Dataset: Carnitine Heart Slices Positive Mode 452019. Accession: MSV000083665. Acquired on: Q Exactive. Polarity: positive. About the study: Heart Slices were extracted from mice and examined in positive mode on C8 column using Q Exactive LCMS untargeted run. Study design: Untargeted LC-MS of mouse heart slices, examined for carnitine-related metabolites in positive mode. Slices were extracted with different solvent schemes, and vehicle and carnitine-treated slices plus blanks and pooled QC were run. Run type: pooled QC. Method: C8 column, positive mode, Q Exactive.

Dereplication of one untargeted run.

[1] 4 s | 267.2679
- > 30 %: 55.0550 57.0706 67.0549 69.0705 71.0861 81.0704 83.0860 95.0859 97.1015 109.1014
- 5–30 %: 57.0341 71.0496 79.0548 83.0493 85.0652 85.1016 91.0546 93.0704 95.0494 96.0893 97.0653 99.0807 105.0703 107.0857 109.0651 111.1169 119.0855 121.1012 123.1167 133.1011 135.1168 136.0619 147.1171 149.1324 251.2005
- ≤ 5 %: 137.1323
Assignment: The ion is C18H35O+. Likely class: Fatty Acyls.
Annotated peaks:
- 135.1168 C10H15+
- 123.1167 C9H15+
- 121.1012 C9H13+
- 111.1169 C8H15+
- 109.1014 C8H13+
- 107.0857 C8H11+
- 99.0807 C6H11O+
- 97.1015 C7H13+
- 97.0653 C6H9O+
- 95.0859 C7H11+
- 93.0704 C7H9+
- 85.1016 C6H13+
- 85.0652 C5H9O+
- 83.0860 C6H11+
- 83.0493 C5H7O+
- 81.0704 C6H9+
- 79.0548 C6H7+
- 71.0861 C5H11+
- 71.0496 C4H7O+
- 69.0705 C5H9+
- 67.0549 C5H7+
- 57.0706 C4H9+
- 57.0341 C3H5O+
- 55.0550 C4H7+

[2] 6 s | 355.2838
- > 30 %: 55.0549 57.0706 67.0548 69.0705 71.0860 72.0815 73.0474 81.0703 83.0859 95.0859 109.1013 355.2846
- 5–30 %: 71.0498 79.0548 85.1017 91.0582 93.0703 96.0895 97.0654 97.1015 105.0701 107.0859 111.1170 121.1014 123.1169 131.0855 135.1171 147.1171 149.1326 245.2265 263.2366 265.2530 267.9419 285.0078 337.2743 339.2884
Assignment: The ion is C21H39O4+.
Annotated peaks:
- 355.2846 C21H39O4+ (precursor)
- 337.2743 C21H37O3+ loss of H2O
- 265.2530 C18H33O+ loss of C3H6O3
- 263.2366 C18H31O+ loss of C3H8O3
- 245.2265 C18H29+
- 149.1326 C11H17+
- 147.1171 C11H15+
- 135.1171 C10H15+
- 131.0855 C10H11+
- 123.1169 C9H15+
- 121.1014 C9H13+
- 111.1170 C8H15+
- 109.1013 C8H13+
- 107.0859 C8H11+
- 105.0701 C8H9+
- 97.1015 C7H13+
- 97.0654 C6H9O+
- 95.0859 C7H11+
- 93.0703 C7H9+
- 85.1017 C6H13+
- 83.0859 C6H11+
- 81.0703 C6H9+
- 79.0548 C6H7+
- 71.0860 C5H11+
- 71.0498 C4H7O+
- 69.0705 C5H9+
- 67.0548 C5H7+
- 57.0706 C4H9+
- 55.0549 C4H7+

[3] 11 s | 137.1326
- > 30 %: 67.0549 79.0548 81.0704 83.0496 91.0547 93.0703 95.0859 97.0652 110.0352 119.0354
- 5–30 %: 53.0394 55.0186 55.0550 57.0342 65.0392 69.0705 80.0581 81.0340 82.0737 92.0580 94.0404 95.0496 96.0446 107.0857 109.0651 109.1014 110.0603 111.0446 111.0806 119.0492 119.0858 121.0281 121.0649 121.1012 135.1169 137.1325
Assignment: The ion is C10H17+.
Annotated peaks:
- 137.1325 C10H17+ (precursor)
- 121.1012 C9H13+ loss of CH4
- 109.1014 C8H13+ loss of C2H4
- 107.0857 C8H11+ loss of C2H6
- 95.0859 C7H11+ loss of C3H6
- 93.0703 C7H9+ loss of C3H8
- 81.0704 C6H9+ loss of C4H8
- 79.0548 C6H7+ loss of C4H10
- 69.0705 C5H9+ loss of C5H8
- 67.0549 C5H7+ loss of C5H10
- 65.0392 C5H5+ loss of C5H12
- 55.0550 C4H7+ loss of C6H10
- 53.0394 C4H5+ loss of C6H12

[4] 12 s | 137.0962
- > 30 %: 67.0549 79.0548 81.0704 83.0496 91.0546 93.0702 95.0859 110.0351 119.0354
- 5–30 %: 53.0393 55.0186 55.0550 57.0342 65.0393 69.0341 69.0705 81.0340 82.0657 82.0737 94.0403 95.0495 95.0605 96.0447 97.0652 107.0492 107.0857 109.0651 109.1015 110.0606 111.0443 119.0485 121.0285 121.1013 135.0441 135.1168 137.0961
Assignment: The ion is C9H13O+.
Annotated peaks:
- 137.0961 C9H13O+ (precursor)
- 109.1015 C8H13+ loss of CO
- 109.0651 C7H9O+ loss of C2H4
- 107.0857 C8H11+ loss of CH2O
- 107.0492 C7H7O+ loss of C2H6
- 97.0652 C6H9O+ loss of C3H4
- 95.0859 C7H11+ loss of C2H2O
- 95.0495 C6H7O+ loss of C3H6
- 93.0702 C7H9+ loss of C2H4O
- 91.0546 C7H7+ loss of C2H6O
- 83.0496 C5H7O+ loss of C4H6
- 81.0704 C6H9+ loss of C3H4O
- 81.0340 C5H5O+ loss of C4H8
- 79.0548 C6H7+ loss of C3H6O
- 69.0705 C5H9+ loss of C4H4O
- 69.0341 C4H5O+ loss of C5H8
- 67.0549 C5H7+ loss of C4H6O
- 65.0393 C5H5+ loss of C4H8O
- 57.0342 C3H5O+ loss of C6H8
- 55.0550 C4H7+ loss of C5H6O
- 55.0186 C3H3O+ loss of C6H10
- 53.0393 C4H5+ loss of C5H8O

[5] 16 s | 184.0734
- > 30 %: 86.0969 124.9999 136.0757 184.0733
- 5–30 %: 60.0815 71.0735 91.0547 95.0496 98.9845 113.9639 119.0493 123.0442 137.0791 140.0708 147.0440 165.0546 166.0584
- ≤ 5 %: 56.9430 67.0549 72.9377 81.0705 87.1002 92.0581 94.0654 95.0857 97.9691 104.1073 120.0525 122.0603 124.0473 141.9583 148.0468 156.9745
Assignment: Best structure, with high confidence: Phosphocholine, C[N+](C)(C)CCOP(=O)([O-])O (C5H15NO4P, [M]+). Likely class: Organonitrogen compounds.
Possible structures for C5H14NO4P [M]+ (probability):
- Phosphocholine, C[N+](C)(C)CCOP(=O)([O-])O (0.94)
- not listed (0.06)
Annotated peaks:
- 184.0733 C5H15NO4P+ (precursor)
- 124.9999 C2H6O4P+ loss of C3H9N
- 104.1073 C5H14NO+ choline
- 98.9845 H4O4P+ loss of C5H11N
- 86.0969 C5H12N+ loss of H3PO4
- 60.0815 C3H10N+ protonated trimethylamine

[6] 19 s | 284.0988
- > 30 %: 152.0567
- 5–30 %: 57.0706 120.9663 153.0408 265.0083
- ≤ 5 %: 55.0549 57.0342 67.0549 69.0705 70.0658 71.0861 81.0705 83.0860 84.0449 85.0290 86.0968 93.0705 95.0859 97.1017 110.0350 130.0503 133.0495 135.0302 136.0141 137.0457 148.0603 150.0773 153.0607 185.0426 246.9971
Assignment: C10H14N5O5+; most likely C10H13N5O5 as [M+H]+. No structure assigned. Likely class: Purine nucleosides.
Possible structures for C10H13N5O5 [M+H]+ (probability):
- Guanosine, Nc1nc2c(ncn2C2OC(CO)C(O)C2O)c(=O)[nH]1 (0.30)
- O=c1[nH]c(NC2OCC(O)C(O)C2O)nc2nc[nH]c12 (0.05)
- not listed (0.65)
Annotated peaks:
- 153.0408 C5H5N4O2+
- 152.0567 C5H6N5O+
- 135.0302 C5H3N4O+
- 69.0705 C5H9+
- 57.0706 C4H9+

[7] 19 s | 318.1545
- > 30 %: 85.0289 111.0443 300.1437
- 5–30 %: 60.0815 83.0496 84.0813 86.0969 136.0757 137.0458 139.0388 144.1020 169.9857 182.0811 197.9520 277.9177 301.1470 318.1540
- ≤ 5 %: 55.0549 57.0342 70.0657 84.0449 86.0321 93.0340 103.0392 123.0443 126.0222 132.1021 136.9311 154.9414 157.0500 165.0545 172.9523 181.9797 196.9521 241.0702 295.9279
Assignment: Tentative composition C14H24NO7+.
Annotated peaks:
- 318.1540 C14H24NO7+ (precursor)
- 300.1437 C14H22NO6+ loss of H2O
- 241.0702 C11H13O6+ loss of C3H11NO
- 182.0811 C9H12NO3+
- 144.1020 C7H14NO2+
- 139.0388 C7H7O3+
- 137.0458 C4H9O5+
- 136.0757 C8H10NO+
- 111.0443 C6H7O2+
- 103.0392 C4H7O3+
- 86.0969 C5H12N+
- 85.0289 C4H5O2+
- 84.0813 C5H10N+
- 84.0449 C4H6NO+
- 83.0496 C5H7O+
- 60.0815 C3H10N+

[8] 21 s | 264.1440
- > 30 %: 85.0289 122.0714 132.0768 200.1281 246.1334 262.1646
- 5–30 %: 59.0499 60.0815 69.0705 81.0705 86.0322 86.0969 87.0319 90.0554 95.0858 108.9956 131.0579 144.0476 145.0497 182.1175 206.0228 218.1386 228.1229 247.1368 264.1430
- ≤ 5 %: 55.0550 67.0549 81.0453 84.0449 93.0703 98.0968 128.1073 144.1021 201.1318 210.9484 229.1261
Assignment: Lipid: CAR 4:0;O2 (C11H21NO6, [M+H]+).
Annotated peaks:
- 264.1430 C11H22NO6+ (precursor)
- 246.1334 C11H20NO5+ loss of H2O
- 228.1229 C11H18NO4+ loss of 2 H2O
- 218.1386 C10H20NO4+ loss of CH2O2
- 200.1281 C10H18NO3+ loss of CH2O2 + H2O
- 182.1175 C10H16NO2+ loss of CH6O4
- 145.0497 C6H9O4+
- 144.1021 C7H14NO2+
- 98.0968 C6H12N+
- 95.0858 C7H11+
- 93.0703 C7H9+
- 90.0554 C3H8NO2+
- 86.0969 C5H12N+
- 85.0289 C4H5O2+
- 81.0705 C6H9+
- 69.0705 C5H9+
- 67.0549 C5H7+
- 60.0815 C3H10N+
- 59.0499 C3H7O+
- 55.0550 C4H7+

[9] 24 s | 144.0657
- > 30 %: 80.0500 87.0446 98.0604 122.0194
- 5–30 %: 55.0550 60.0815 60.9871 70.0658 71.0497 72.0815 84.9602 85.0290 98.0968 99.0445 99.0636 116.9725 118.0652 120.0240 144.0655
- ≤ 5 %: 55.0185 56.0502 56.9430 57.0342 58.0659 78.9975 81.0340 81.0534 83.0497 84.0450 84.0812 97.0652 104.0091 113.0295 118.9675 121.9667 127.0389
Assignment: The ion is C6H10NO3+.
Annotated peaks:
- 144.0655 C6H10NO3+ (precursor)
- 127.0389 C6H7O3+ loss of NH3
- 99.0445 C5H7O2+ loss of CH3NO
- 98.0604 C5H8NO+ loss of CH2O2
- 87.0446 C4H7O2+ loss of C2H3NO
- 85.0290 C4H5O2+ loss of C2H5NO
- 84.0450 C4H6NO+ loss of C2H4O2
- 80.0500 C5H6N+ loss of CH2O2 + H2O
- 72.0815 C4H10N+ loss of C2O3
- 71.0497 C4H7O+ loss of C2H3NO2
- 70.0658 C4H8N+ loss of C2H2O3
- 60.0815 C3H10N+ loss of C3O3
- 58.0659 C3H8N+ loss of C3H2O3
- 55.0550 C4H7+ loss of C2H3NO3

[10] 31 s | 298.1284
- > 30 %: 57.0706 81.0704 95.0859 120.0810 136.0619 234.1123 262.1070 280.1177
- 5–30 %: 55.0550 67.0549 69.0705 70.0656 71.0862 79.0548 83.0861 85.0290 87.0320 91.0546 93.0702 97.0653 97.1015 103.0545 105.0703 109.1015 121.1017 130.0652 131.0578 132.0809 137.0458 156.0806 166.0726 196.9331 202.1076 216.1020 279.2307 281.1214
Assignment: Tentative composition C14H20NO6+.
Annotated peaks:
- 280.1177 C14H18NO5+ loss of H2O
- 262.1070 C14H16NO4+ loss of 2 H2O
- 234.1123 C13H16NO3+ loss of CH2O2 + H2O
- 216.1020 C13H14NO2+ loss of CH6O4
- 202.1076 C9H16NO4+ loss of C5H4O2
- 156.0806 C11H10N+
- 137.0458 C4H9O5+
- 132.0809 C9H10N+
- 130.0652 C9H8N+
- 121.1017 C9H13+
- 120.0810 C8H10N+
- 109.1015 C8H13+
- 105.0703 C8H9+
- 103.0545 C8H7+
- 97.1015 C7H13+
- 97.0653 C6H9O+
- 95.0859 C7H11+
- 93.0702 C7H9+
- 91.0546 C7H7+
- 85.0290 C4H5O2+
- 83.0861 C6H11+
- 81.0704 C6H9+
- 79.0548 C6H7+
- 71.0862 C5H11+
- 70.0656 C4H8N+
- 69.0705 C5H9+
- 67.0549 C5H7+
- 57.0706 C4H9+
- 55.0550 C4H7+

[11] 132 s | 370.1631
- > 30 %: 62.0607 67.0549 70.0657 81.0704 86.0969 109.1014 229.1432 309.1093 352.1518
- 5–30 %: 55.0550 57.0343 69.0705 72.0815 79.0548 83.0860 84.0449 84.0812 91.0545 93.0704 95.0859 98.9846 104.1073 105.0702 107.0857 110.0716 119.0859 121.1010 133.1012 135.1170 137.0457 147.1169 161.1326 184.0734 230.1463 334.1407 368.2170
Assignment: The ion is C14H29NO8P+. Likely class: Glycerophospholipids.
Annotated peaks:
- 352.1518 C14H27NO7P+ loss of H2O
- 334.1407 C14H25NO6P+ loss of 2 H2O
- 309.1093 C12H22O7P+ loss of C2H7NO
- 229.1432 C12H21O4+
- 184.0734 C5H15NO4P+
- 161.1326 C12H17+
- 147.1169 C11H15+
- 137.0457 C4H9O5+
- 135.1170 C10H15+
- 133.1012 C10H13+
- 121.1010 C9H13+
- 119.0859 C9H11+
- 109.1014 C8H13+
- 107.0857 C8H11+
- 105.0702 C8H9+
- 104.1073 C5H14NO+
- 98.9846 H4O4P+
- 95.0859 C7H11+
- 93.0704 C7H9+
- 91.0545 C7H7+
- 86.0969 C5H12N+
- 84.0812 C5H10N+
- 84.0449 C4H6NO+
- 83.0860 C6H11+
- 81.0704 C6H9+
- 79.0548 C6H7+
- 72.0815 C4H10N+
- 70.0657 C4H8N+
- 69.0705 C5H9+
- 67.0549 C5H7+
- 62.0607 C2H8NO+
- 57.0343 C3H5O+
- 55.0550 C4H7+

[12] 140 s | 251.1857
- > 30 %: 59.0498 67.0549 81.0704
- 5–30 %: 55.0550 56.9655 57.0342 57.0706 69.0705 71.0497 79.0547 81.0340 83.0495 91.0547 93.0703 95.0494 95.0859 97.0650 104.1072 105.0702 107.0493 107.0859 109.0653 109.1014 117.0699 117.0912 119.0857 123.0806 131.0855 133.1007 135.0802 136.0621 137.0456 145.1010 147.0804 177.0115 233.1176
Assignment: C12H27O5+; most likely C12H26O5 as [M+H]+. No structure assigned. Likely class: Organooxygen compounds.
Possible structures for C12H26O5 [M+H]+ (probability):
- Tetrapropylene glycol, CC(O)COC(C)COC(C)COC(C)CO (0.30)
- not listed (0.70)
Annotated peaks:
- 137.0456 C4H9O5+
- 135.0802 C9H11O+
- 133.1007 C10H13+
- 131.0855 C10H11+
- 123.0806 C8H11O+
- 119.0857 C9H11+
- 117.0912 C6H13O2+
- 117.0699 C9H9+
- 109.1014 C8H13+
- 109.0653 C7H9O+
- 107.0859 C8H11+
- 107.0493 C7H7O+
- 105.0702 C8H9+
- 97.0650 C6H9O+
- 95.0859 C7H11+
- 95.0494 C6H7O+
- 93.0703 C7H9+
- 91.0547 C7H7+
- 83.0495 C5H7O+
- 81.0704 C6H9+
- 81.0340 C5H5O+
- 79.0547 C6H7+
- 71.0497 C4H7O+
- 69.0705 C5H9+
- 67.0549 C5H7+
- 59.0498 C3H7O+
- 57.0706 C4H9+
- 57.0342 C3H5O+
- 55.0550 C4H7+

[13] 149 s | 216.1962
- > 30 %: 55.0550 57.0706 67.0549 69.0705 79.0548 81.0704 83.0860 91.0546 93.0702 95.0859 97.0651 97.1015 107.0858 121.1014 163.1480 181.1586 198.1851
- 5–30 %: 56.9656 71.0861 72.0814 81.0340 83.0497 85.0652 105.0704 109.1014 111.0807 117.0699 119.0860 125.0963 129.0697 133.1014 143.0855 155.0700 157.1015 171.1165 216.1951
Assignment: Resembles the [M+H]+ spectrum of 12-Hydroxy lauric acid (O=C(O)CCCCCCCCCCCO, m/z 217.1798); the precursor differs by +HN -O. 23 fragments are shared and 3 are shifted. So [M+H]+ of C12H25NO2. Most simply O replaced by NH (such as acid to amide), position undetermined. Treat the relationship as a lead only.
Annotated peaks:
- 216.1951 C12H26NO2+ (precursor)
- 198.1851 C12H24NO+ loss of H2O
- 181.1586 C12H21O+ loss of H2O + NH3
- 163.1480 C12H19+ loss of 2 H2O + NH3
- 121.1014 C9H13+ loss of C3H13NO2
- 111.0807 C7H11O+
- 109.1014 C8H13+
- 107.0858 C8H11+
- 97.1015 C7H13+
- 97.0651 C6H9O+
- 95.0859 C7H11+
- 93.0702 C7H9+
- 85.0652 C5H9O+
- 83.0860 C6H11+
- 83.0497 C5H7O+
- 81.0704 C6H9+
- 79.0548 C6H7+
- 72.0814 C4H10N+
- 71.0861 C5H11+
- 69.0705 C5H9+
- 67.0549 C5H7+
- 57.0706 C4H9+
- 55.0550 C4H7+

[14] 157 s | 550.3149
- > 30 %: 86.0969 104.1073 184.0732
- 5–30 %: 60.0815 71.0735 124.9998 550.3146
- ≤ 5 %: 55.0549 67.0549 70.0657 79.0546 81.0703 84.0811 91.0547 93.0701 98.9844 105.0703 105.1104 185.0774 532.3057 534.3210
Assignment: The ion is C26H49NO9P+. Likely class: Glycerophospholipids.
Annotated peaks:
- 550.3146 C26H49NO9P+ (precursor)
- 184.0732 C5H15NO4P+
- 124.9998 C2H6O4P+
- 104.1073 C5H14NO+
- 98.9844 H4O4P+
- 86.0969 C5H12N+
- 60.0815 C3H10N+

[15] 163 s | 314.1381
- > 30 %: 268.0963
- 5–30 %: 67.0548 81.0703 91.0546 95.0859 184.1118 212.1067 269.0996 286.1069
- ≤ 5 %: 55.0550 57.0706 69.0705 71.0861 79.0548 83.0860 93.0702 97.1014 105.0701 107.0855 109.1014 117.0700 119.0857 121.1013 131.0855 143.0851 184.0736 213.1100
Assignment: The ion is C18H20NO4+. Likely class: Coumarins and derivatives.
Annotated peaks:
- 286.1069 C16H16NO4+ loss of C2H4
- 268.0963 C16H14NO3+ loss of C2H6O
- 212.1067 C14H14NO+
- 184.1118 C13H14N+
- 95.0859 C7H11+
- 93.0702 C7H9+
- 91.0546 C7H7+
- 81.0703 C6H9+
- 79.0548 C6H7+
- 67.0548 C5H7+

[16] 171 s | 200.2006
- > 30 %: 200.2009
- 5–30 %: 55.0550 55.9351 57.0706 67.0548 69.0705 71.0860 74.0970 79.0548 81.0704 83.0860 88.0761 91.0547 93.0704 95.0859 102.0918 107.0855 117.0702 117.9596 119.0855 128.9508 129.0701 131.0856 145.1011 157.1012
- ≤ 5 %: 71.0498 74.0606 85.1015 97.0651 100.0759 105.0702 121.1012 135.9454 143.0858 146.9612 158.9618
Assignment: The ion is C12H26NO+.
Annotated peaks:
- 200.2009 C12H26NO+ (precursor)
- 107.0855 C8H11+ loss of C4H15NO
- 97.0651 C6H9O+
- 95.0859 C7H11+
- 93.0704 C7H9+
- 85.1015 C6H13+
- 83.0860 C6H11+
- 81.0704 C6H9+
- 79.0548 C6H7+
- 71.0860 C5H11+
- 71.0498 C4H7O+
- 69.0705 C5H9+
- 67.0548 C5H7+
- 57.0706 C4H9+
- 55.0550 C4H7+

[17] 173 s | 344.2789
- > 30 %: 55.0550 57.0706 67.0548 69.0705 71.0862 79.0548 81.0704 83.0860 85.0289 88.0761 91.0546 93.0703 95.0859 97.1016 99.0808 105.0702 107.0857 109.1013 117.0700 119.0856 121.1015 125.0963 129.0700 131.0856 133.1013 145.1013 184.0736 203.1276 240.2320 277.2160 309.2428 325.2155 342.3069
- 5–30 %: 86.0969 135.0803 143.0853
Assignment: Level 4: C19H38NO4+.
Annotated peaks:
- 309.2428 C19H33O3+ loss of H2O + NH3
- 277.2160 C18H29O2+ loss of CH9NO2
- 240.2320 C15H30NO+
- 203.1276 C10H19O4+
- 145.1013 C11H13+
- 143.0853 C11H11+
- 135.0803 C9H11O+
- 133.1013 C10H13+
- 131.0856 C10H11+
- 129.0700 C10H9+
- 125.0963 C8H13O+
- 121.1015 C9H13+
- 119.0856 C9H11+
- 117.0700 C9H9+
- 109.1013 C8H13+
- 107.0857 C8H11+
- 105.0702 C8H9+
- 99.0808 C6H11O+
- 97.1016 C7H13+
- 95.0859 C7H11+
- 93.0703 C7H9+
- 91.0546 C7H7+
- 88.0761 C4H10NO+
- 86.0969 C5H12N+
- 85.0289 C4H5O2+
- 83.0860 C6H11+
- 81.0704 C6H9+
- 79.0548 C6H7+
- 71.0862 C5H11+
- 69.0705 C5H9+
- 67.0548 C5H7+
- 57.0706 C4H9+
- 55.0550 C4H7+

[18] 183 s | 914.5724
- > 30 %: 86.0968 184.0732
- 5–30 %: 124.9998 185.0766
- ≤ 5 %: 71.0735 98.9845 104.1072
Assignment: Not annotated.
